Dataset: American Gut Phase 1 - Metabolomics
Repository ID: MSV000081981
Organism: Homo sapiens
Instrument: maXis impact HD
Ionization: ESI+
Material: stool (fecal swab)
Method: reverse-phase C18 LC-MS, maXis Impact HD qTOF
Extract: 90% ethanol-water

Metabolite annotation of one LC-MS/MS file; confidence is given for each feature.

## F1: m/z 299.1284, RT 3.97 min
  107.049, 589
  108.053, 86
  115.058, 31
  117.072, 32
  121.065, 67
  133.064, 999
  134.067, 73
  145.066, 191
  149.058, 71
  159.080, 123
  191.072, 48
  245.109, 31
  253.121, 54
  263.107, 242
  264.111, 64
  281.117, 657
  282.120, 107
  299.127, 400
C18H18O4, [M+H]+: Enterolactone or an isomer (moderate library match). O=C1OCC(Cc2cccc(O)c2)C1Cc1cccc(O)c1.
Peak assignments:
  107.049 C7H7O+ (loss of C11H12O3)
  133.064 C9H9O+ (loss of C9H10O3)
  145.066 C10H9O+ (loss of C8H10O3)
  159.080 C11H11O+ (loss of C7H8O3)
  253.121 C17H17O2+ (loss of CH2O2)
  263.107 C18H15O2+ (loss of 2 H2O)
  281.117 C18H17O3+ (loss of H2O)
  299.127 precursor

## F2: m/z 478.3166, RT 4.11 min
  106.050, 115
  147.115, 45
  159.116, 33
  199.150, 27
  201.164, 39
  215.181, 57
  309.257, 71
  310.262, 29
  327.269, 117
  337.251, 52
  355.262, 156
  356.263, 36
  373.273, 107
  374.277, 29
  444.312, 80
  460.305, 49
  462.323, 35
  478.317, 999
Ion formula C27H44NO6+; adduct and structure open. Likely class: Steroids and steroid derivatives. Confidence 1.00.
Peak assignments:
  106.050 C3H8NO3+
  159.116 C12H15+
  201.164 C15H21+
  309.257 C23H33+ (loss of C4H11NO6)
  327.269 C23H35O+ (loss of C4H9NO5)
  337.251 C24H33O+ (loss of C3H11NO5)
  355.262 C24H35O2+ (loss of C3H9NO4)
  373.273 C24H37O3+ (loss of C3H7NO3)
  460.305 C27H42NO5+ (loss of H2O)
  478.317 precursor

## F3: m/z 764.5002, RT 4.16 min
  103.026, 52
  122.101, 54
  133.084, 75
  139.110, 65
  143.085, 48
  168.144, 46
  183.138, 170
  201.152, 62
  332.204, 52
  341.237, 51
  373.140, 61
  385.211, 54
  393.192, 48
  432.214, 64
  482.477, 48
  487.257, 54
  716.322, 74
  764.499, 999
Unknown.

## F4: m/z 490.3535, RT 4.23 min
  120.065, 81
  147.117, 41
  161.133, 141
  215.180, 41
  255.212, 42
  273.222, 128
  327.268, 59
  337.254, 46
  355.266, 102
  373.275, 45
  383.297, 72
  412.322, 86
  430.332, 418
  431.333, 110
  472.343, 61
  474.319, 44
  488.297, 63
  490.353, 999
Ion formula C29H48NO5+; adduct and structure open. Likely class: Steroids and steroid derivatives. Confidence 0.98.
Peak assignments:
  120.065 C4H10NO3+
  147.117 C11H15+
  161.133 C12H17+
  215.180 C16H23+
  273.222 C19H29O+
  327.268 C23H35O+ (loss of C6H13NO4)
  373.275 C27H35N+•
  412.322 C27H42NO2+ (loss of C2H6O3)
  430.332 C27H44NO3+ (loss of C2H4O2)
  472.343 C29H46NO4+ (loss of H2O)
  474.319 C28H44NO5+ (loss of CH4)
  490.353 precursor

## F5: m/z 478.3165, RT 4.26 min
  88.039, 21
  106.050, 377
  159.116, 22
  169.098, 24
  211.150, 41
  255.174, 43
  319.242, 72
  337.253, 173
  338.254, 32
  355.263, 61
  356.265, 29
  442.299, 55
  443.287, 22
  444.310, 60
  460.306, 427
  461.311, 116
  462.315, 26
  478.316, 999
Ion formula C27H44NO6+; adduct and structure open. Likely class: Steroids and steroid derivatives. Confidence 1.00.
Peak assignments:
  88.039 C3H6NO2+
  106.050 C3H8NO3+
  159.116 C12H15+
  255.174 C18H23O+
  319.242 C24H31+ (loss of C3H13NO6)
  337.253 C24H33O+ (loss of C3H11NO5)
  355.263 C24H35O2+ (loss of C3H9NO4)
  460.306 C27H42NO5+ (loss of H2O)
  478.316 precursor

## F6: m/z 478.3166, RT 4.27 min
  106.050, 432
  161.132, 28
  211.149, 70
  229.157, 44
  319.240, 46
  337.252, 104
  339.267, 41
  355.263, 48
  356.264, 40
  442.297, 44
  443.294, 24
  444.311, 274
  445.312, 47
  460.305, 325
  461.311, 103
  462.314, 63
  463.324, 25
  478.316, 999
Ion formula C27H44NO6+; adduct and structure open. Likely class: Steroids and steroid derivatives. Confidence 1.00.
Peak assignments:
  106.050 C3H8NO3+
  161.132 C12H17+
  337.252 C24H33O+ (loss of C3H11NO5)
  339.267 C24H35O+ (loss of C3H9NO5)
  355.263 C24H35O2+ (loss of C3H9NO4)
  460.305 C27H42NO5+ (loss of H2O)
  478.316 precursor

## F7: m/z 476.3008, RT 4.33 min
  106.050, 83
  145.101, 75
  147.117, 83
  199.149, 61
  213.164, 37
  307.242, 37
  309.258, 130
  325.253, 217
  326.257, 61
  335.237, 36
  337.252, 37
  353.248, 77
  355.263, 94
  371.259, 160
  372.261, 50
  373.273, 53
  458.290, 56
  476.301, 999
Ion formula C27H42NO6+; adduct and structure open. Confidence 0.95.
Peak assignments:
  106.050 C3H8NO3+
  145.101 C11H13+
  147.117 C11H15+
  199.149 C15H19+
  213.164 C16H21+
  307.242 C23H31+ (loss of C4H11NO6)
  309.258 C23H33+ (loss of C4H9NO6)
  325.253 C23H33O+ (loss of C4H9NO5)
  335.237 C24H31O+ (loss of C3H11NO5)
  337.252 C24H33O+ (loss of C3H9NO5)
  353.248 C24H33O2+ (loss of C3H9NO4)
  355.263 C24H35O2+ (loss of C3H7NO4)
  371.259 C24H35O3+ (loss of C3H7NO3)
  373.273 C24H37O3+ (loss of C3H5NO3)
  458.290 C27H40NO5+ (loss of H2O)
  476.301 precursor

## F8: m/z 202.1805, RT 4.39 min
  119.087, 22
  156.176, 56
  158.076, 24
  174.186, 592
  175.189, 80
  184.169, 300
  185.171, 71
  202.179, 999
Ion C11H24NO2+, likely [M+H]+ of C11H23NO2; structure open. Confidence 0.97.
Possible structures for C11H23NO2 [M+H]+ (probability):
  CCCCCCCCN(C=O)CCO (in silico), p=0.18
  something else, p=0.82
Peak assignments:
  174.186 C10H24NO+ (loss of CO)
  184.169 C11H22NO+ (loss of H2O)
  202.179 precursor

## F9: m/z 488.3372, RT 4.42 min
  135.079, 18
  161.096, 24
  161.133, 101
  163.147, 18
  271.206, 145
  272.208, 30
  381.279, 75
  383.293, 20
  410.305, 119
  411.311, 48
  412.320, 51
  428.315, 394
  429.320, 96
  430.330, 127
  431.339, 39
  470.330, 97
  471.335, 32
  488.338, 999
Ion formula C29H46NO5+; adduct and structure open. Confidence 1.00.
Peak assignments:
  161.096 C11H13O+
  161.133 C12H17+
  163.147 C12H19+
  271.206 C19H27O+
  381.279 C26H37O2+ (loss of C3H9NO3)
  383.293 C26H39O2+ (loss of C3H7NO3)
  410.305 C27H40NO2+ (loss of C2H6O3)
  411.311 C24H43O5+ (loss of C5H3N)
  412.320 C27H42NO2+ (loss of C2H4O3)
  428.315 C27H42NO3+ (loss of C2H4O2)
  430.330 C27H44NO3+ (loss of C2H2O2)
  488.338 precursor

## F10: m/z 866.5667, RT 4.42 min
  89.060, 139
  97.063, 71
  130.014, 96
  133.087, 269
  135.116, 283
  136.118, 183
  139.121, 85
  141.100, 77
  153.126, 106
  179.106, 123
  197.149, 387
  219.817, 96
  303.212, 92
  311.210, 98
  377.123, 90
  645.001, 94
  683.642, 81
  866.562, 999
Unknown.

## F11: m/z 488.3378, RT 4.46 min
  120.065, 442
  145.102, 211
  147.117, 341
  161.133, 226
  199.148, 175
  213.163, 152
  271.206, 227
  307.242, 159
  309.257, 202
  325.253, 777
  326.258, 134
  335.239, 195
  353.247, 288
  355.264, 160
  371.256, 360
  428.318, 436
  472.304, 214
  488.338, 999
Ion formula C29H46NO5+; adduct and structure open. Confidence 0.93.
Peak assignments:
  120.065 C4H10NO3+
  145.102 C11H13+
  147.117 C11H15+
  161.133 C12H17+
  199.148 C15H19+
  213.163 C16H21+
  271.206 C19H27O+
  307.242 C23H31+ (loss of C6H15NO5)
  309.257 C23H33+ (loss of C6H13NO5)
  325.253 C23H33O+ (loss of C6H13NO4)
  353.247 C24H33O2+ (loss of C5H13NO3)
  355.264 C24H35O2+ (loss of C5H11NO3)
  472.304 C28H42NO5+ (loss of CH4)
  488.338 precursor

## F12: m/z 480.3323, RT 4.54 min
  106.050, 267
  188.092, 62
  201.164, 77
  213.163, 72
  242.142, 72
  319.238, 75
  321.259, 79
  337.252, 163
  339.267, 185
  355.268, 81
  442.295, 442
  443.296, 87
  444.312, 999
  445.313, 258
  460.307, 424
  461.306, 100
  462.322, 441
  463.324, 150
Ion formula C27H46NO6+; adduct and structure open. Confidence 1.00.
Peak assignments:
  106.050 C3H8NO3+
  188.092 C8H14NO4+
  201.164 C15H21+
  213.163 C16H21+
  337.252 C24H33O+ (loss of C3H13NO5)
  339.267 C24H35O+ (loss of C3H11NO5)
  444.312 C27H42NO4+ (loss of 2 H2O)
  462.322 C27H44NO5+ (loss of H2O)

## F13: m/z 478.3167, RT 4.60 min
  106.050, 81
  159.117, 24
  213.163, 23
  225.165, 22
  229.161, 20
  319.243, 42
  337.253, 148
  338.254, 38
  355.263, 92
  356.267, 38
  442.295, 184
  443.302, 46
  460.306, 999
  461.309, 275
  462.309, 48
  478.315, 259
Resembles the [M+H]+ spectrum of a known compound (CC(CCC(=O)OCCN)C1CCC2C3CCC4CC(=O)CCC4(C)C3CC(O)C12C, m/z 434.3265); the precursor differs by +CO2. (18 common, 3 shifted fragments) Likely C27H43NO6, observed as [M+H]+. The scaffold is a hypothesis.
Peak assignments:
  106.050 C3H8NO3+
  159.117 C12H15+
  213.163 C16H21+
  337.253 C24H33O+ (loss of C3H11NO5)
  355.263 C24H35O2+ (loss of C3H9NO4)
  442.295 C27H40NO4+ (loss of 2 H2O)
  460.306 C27H42NO5+ (loss of H2O)
  478.315 precursor

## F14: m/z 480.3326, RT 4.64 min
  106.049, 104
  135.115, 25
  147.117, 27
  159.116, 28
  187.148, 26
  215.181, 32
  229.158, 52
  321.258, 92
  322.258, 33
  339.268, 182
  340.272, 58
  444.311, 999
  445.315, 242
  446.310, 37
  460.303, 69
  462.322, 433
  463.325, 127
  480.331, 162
Formula C27H45NO6, ion [M+H]+. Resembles Ser-DCA (CC(CCC(=O)NC(CO)C(=O)O)C1CCC2C3CCC4CC(O)CCC4(C)C3CC(O)C12C) but not peak for peak; possibly an isomer. The isomer Ser-CDCA (CC(CCC(=O)NC(CO)C(=O)O)C1CCC2C3C(O)CC4CC(O)CCC4(C)C3CCC12C) fits about as well.
Peak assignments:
  147.117 C11H15+
  159.116 C12H15+
  187.148 C14H19+
  229.158 C16H21O+
  321.258 C24H33+ (loss of C3H13NO6)
  339.268 C24H35O+ (loss of C3H11NO5)
  444.311 C27H42NO4+ (loss of 2 H2O)
  462.322 C27H44NO5+ (loss of H2O)
  480.331 precursor

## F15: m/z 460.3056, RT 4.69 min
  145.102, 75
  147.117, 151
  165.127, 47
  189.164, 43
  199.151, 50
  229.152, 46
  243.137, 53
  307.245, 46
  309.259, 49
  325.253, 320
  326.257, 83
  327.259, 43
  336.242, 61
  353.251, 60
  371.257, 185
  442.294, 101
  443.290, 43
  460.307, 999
Ion formula C27H42NO5+; adduct and structure open. Possibly formed in the source. Confidence 0.97.
Peak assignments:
  145.102 C11H13+
  147.117 C11H15+
  165.127 C11H17O+
  189.164 C14H21+
  325.253 C23H33O+ (loss of C4H9NO4)
  371.257 C24H35O3+ (loss of C3H7NO2)
  442.294 C27H40NO4+ (loss of H2O)
  460.307 precursor

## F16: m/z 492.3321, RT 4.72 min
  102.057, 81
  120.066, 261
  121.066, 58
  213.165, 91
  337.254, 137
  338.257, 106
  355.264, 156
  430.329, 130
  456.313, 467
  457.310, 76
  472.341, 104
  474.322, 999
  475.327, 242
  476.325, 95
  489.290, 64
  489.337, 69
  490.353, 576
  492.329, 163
Not annotated.

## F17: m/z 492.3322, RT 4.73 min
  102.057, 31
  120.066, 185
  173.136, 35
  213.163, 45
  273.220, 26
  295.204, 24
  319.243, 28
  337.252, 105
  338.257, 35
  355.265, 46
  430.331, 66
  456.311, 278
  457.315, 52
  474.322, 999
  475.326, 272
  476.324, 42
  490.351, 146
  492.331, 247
Ion formula C28H46NO6+; adduct and structure open. Confidence 0.99.
Peak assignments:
  120.066 C4H10NO3+
  213.163 C16H21+
  430.331 C27H44NO3+ (loss of CH2O3)
  456.311 C28H42NO4+ (loss of 2 H2O)
  474.322 C28H44NO5+ (loss of H2O)
  492.331 precursor

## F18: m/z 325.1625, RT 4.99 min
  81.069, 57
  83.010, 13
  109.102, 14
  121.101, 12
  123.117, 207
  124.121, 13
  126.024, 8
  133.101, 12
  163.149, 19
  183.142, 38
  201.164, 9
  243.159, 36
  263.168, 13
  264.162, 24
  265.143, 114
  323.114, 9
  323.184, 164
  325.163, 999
Ion C15H26NaO6+, likely [M+Na]+ of C15H26O6; structure open. Confidence 0.96.
Possible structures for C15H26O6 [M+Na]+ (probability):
  2,2-bis(acetyloxymethyl)heptyl acetate, CCCCCC(COC(C)=O)(COC(C)=O)COC(C)=O, p=0.08
  (3,6-diacetyloxy-2,4-dimethylheptyl) acetate, CC(=O)OCC(C)C(OC(C)=O)C(C)CC(C)OC(C)=O, p=0.08
  something else, p=0.84
Peak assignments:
  81.069 C6H9+
  83.010 C2H4NaO2+
  109.102 C8H13+
  121.101 C9H13+
  123.117 C9H15+
  133.101 C10H13+ (loss of C5H13NaO6)
  243.159 C13H23O4+ (loss of C2H3NaO2)
  265.143 C15H21O4+ (loss of H5NaO2)
  325.163 precursor

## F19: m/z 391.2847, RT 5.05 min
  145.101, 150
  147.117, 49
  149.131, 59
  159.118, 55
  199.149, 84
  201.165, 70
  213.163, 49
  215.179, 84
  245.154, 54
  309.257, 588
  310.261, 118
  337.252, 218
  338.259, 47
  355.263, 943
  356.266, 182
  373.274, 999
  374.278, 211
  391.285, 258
12-Ketolithocholic acid, C24H38O4, [M+H]+, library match (level 2). SMILES CC(CCC(=O)O)C1CCC2C3CCC4CC(O)CCC4(C)C3CC(=O)C12C.
Peak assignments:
  145.101 C11H13+
  213.163 C16H21+ (loss of C8H18O4)
  215.179 C16H23+ (loss of C8H16O4)
  245.154 C16H21O2+ (loss of C8H18O2)
  309.257 C23H33+ (loss of CH6O4)
  337.252 C24H33O+ (loss of 3 H2O)
  355.263 C24H35O2+ (loss of 2 H2O)
  373.274 C24H37O3+ (loss of H2O)
  391.285 precursor

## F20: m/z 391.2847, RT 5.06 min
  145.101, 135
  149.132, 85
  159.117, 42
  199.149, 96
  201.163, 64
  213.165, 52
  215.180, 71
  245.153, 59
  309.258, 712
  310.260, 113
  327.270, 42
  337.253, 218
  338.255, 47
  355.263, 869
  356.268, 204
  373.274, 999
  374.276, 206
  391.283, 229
Putatively 12-Ketolithocholic acid (C24H38O4, [M+H]+): CC(CCC(=O)O)C1CCC2C3CCC4CC(O)CCC4(C)C3CC(=O)C12C.
Peak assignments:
  145.101 C11H13+
  149.132 C11H17+
  201.163 C15H21+ (loss of C9H18O4)
  215.180 C16H23+ (loss of C8H16O4)
  245.153 C16H21O2+ (loss of C8H18O2)
  309.258 C23H33+ (loss of CH6O4)
  337.253 C24H33O+ (loss of 3 H2O)
  355.263 C24H35O2+ (loss of 2 H2O)
  373.274 C24H37O3+ (loss of H2O)
  391.283 precursor

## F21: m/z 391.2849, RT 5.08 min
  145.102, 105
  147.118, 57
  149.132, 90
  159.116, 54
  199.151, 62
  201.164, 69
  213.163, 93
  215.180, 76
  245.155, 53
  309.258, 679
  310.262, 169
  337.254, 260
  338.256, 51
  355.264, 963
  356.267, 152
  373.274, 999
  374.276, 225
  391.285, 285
[M+H]+ of 12-Ketolithocholic acid (C24H38O4); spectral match. CC(CCC(=O)O)C1CCC2C3CCC4CC(O)CCC4(C)C3CC(=O)C12C.
Peak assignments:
  149.132 C11H17+
  201.164 C15H21+ (loss of C9H18O4)
  213.163 C16H21+ (loss of C8H18O4)
  215.180 C16H23+ (loss of C8H16O4)
  309.258 C23H33+ (loss of CH6O4)
  355.264 C24H35O2+ (loss of 2 H2O)
  373.274 C24H37O3+ (loss of H2O)
  391.285 precursor

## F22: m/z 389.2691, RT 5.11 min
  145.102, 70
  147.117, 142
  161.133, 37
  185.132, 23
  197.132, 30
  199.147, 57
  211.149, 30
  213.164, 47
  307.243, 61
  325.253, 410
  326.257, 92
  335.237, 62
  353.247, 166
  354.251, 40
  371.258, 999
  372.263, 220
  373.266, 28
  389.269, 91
Ion formula C24H37O4+; adduct and structure open. Confidence 1.00.
Peak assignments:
  145.102 C11H13+
  147.117 C11H15+
  199.147 C15H19+ (loss of C9H18O4)
  213.164 C16H21+ (loss of C8H16O4)
  307.243 C23H31+ (loss of CH6O4)
  325.253 C23H33O+ (loss of CH2O2 + H2O)
  335.237 C24H31O+ (loss of 3 H2O)
  353.247 C24H33O2+ (loss of 2 H2O)
  371.258 C24H35O3+ (loss of H2O)
  389.269 precursor

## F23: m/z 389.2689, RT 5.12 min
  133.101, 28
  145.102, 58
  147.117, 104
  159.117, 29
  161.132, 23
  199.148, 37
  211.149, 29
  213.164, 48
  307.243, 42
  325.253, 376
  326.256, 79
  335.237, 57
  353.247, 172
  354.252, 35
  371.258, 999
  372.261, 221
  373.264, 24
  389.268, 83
Ion formula C24H37O4+; adduct and structure open. Confidence 1.00.
Peak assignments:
  145.102 C11H13+
  147.117 C11H15+
  213.164 C16H21+ (loss of C8H16O4)
  325.253 C23H33O+ (loss of CH2O2 + H2O)
  335.237 C24H31O+ (loss of 3 H2O)
  353.247 C24H33O2+ (loss of 2 H2O)
  371.258 C24H35O3+ (loss of H2O)
  389.268 precursor

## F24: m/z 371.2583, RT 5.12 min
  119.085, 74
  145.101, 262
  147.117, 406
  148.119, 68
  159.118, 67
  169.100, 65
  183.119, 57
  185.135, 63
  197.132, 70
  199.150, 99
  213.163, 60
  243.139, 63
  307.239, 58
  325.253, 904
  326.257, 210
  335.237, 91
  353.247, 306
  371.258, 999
Ion formula C24H35O3+; adduct and structure open. Likely class: Steroids and steroid derivatives. Confidence 1.00.
Peak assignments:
  119.085 C9H11+
  145.101 C11H13+
  147.117 C11H15+
  197.132 C15H17+ (loss of C9H18O3)
  213.163 C16H21+ (loss of C8H14O3)
  325.253 C23H33O+ (loss of CH2O2)
  335.237 C24H31O+ (loss of 2 H2O)
  353.247 C24H33O2+ (loss of H2O)
  371.258 precursor

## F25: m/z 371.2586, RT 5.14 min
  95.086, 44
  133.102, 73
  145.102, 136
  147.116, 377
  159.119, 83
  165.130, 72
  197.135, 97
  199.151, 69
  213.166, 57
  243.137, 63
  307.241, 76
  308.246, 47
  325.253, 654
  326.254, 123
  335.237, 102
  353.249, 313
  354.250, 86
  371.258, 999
Ion formula C24H35O3+; adduct and structure open. Confidence 1.00.
Possible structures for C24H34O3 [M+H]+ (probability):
  CC(CCC(=O)O)C1CCC2C3C=CC4C=CCCC4(C)C3CC(=O)C12C (in silico), p=0.10
  3-Oxo-5beta-chola-8(14),11-dien-24-oic Acid, CC(CCC(=O)O)C1CCC2=C3CCC4CC(=O)CCC4(C)C3C=CC21C, p=0.04
  something else, p=0.86
Peak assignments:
  95.086 C7H11+
  133.102 C10H13+
  145.102 C11H13+
  147.116 C11H15+
  243.137 C16H19O2+ (loss of C8H16O)
  307.241 C23H31+ (loss of CH2O2 + H2O)
  325.253 C23H33O+ (loss of CH2O2)
  335.237 C24H31O+ (loss of 2 H2O)
  371.258 precursor

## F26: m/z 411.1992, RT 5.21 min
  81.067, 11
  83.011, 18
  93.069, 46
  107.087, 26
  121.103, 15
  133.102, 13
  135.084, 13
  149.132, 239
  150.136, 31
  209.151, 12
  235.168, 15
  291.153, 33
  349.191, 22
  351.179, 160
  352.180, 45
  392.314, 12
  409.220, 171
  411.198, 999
Ion C19H32NaO8+, likely [M+Na]+ of C19H32O8; structure open. Confidence 0.96.
Peak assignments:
  83.011 C2H4NaO2+
  93.069 C7H9+
  149.132 C11H17+
  209.151 C11H22NaO2+
  235.168 C15H23O2+ (loss of C4H9NaO6)
  351.179 C17H28NaO6+ (loss of C2H4O2)
  411.198 precursor

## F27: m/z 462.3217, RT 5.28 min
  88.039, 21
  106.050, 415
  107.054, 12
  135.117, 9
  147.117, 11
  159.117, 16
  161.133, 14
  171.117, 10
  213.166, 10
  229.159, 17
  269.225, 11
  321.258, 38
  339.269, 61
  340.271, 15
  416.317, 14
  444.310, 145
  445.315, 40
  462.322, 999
Ion formula C27H44NO5+; adduct and structure open. Confidence 1.00.
Peak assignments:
  88.039 C3H6NO2+
  106.050 C3H8NO3+
  229.159 C16H21O+
  321.258 C24H33+ (loss of C3H11NO5)
  339.269 C24H35O+ (loss of C3H9NO4)
  444.310 C27H42NO4+ (loss of H2O)
  462.322 precursor

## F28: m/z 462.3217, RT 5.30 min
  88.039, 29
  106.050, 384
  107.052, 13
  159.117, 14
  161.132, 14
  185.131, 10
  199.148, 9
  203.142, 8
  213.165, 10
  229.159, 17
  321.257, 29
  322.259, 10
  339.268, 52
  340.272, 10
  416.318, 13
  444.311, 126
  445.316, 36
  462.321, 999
Ion formula C27H44NO5+; adduct and structure open. Confidence 1.00.
Peak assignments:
  88.039 C3H6NO2+
  106.050 C3H8NO3+
  229.159 C16H21O+
  321.257 C24H33+ (loss of C3H11NO5)
  339.268 C24H35O+ (loss of C3H9NO4)
  444.311 C27H42NO4+ (loss of H2O)
  462.321 precursor

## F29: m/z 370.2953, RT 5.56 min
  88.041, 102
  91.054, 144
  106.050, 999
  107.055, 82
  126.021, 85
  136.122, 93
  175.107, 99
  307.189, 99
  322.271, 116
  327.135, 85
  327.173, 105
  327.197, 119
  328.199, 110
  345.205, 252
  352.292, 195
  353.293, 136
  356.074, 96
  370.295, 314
Ion formula C21H40NO4+; adduct and structure open. Confidence 0.99.
Peak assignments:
  91.054 C7H7+
  106.050 C3H8NO3+
  370.295 precursor
